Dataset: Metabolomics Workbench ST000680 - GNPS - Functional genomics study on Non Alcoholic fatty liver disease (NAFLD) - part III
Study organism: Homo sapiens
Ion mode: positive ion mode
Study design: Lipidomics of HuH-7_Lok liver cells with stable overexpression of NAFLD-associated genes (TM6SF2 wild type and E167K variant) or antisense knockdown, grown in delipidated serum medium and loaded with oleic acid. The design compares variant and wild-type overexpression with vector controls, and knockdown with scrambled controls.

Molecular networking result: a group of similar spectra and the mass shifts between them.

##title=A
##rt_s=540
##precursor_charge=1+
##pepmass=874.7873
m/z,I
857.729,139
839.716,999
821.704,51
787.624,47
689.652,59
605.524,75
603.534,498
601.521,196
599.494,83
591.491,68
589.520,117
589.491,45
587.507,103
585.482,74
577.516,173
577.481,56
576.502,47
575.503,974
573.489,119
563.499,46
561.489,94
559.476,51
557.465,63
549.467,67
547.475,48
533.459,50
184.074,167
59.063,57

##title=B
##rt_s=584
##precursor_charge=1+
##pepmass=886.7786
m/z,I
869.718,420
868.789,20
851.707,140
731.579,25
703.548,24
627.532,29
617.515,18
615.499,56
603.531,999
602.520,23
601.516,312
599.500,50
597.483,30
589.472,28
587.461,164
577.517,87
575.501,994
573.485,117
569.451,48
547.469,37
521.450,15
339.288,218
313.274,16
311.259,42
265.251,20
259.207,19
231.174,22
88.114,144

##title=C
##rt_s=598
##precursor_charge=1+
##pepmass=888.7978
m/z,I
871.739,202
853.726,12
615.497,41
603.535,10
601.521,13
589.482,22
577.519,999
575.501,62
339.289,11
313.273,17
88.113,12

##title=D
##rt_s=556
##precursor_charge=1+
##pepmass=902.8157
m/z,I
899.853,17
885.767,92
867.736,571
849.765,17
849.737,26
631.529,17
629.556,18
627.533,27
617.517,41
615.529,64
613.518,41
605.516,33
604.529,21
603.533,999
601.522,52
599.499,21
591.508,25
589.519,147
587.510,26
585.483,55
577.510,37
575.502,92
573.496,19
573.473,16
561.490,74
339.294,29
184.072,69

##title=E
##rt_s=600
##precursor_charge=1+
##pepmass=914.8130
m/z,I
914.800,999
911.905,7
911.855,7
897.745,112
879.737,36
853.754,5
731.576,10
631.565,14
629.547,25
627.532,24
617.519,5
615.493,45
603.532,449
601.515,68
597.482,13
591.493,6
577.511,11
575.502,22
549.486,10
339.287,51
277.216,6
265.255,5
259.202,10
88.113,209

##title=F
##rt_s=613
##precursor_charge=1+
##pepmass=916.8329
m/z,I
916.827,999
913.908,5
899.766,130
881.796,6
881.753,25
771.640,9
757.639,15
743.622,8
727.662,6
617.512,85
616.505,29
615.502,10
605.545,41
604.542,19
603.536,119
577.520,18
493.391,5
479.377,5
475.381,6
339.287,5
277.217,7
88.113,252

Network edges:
E vs C: delta m/z 26.015, +C2H2
E vs B: delta m/z 28.034, +C2H4
F vs E: delta m/z 2.020, +H2
D vs B: delta m/z 16.037, +CH4
D vs A: delta m/z 28.028, +C2H4

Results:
C: Fragment formulas: 577.519 C37H69O4+, 575.501 C37H67O4+. Likely formula C56H102O6 ([M+NH4]+, ion C56H106NO6+).
E: Ion formula C58H108NO6+; adduct and structure open. Class: Glycerolipids.
B: Ion formula C56H104NO6+; adduct and structure open. Class: Glycerolipids.
F: Assigned ions: 617.512 C39H69O5+, 603.536 C39H71O4+, 577.520 C37H69O4+. Ion formula C58H110NO6+; adduct and structure open. Class: Glycerolipids.
D: [M+NH4]+ of TG 54:3, C57H104O6 (rule-based lipid annotation). Only the total of carbons and double bonds is known.
A: Peaks explained: 603.534 C39H71O4+, 601.521 C39H69O4+, 589.520 C38H69O4+, 577.516 C37H69O4+, 575.503 C37H67O4+, 573.489 C37H65O4+. [M+NH4]+ of TG 52:3, C55H100O6 (rule-based lipid annotation). Sum composition; the individual chains are not resolved.
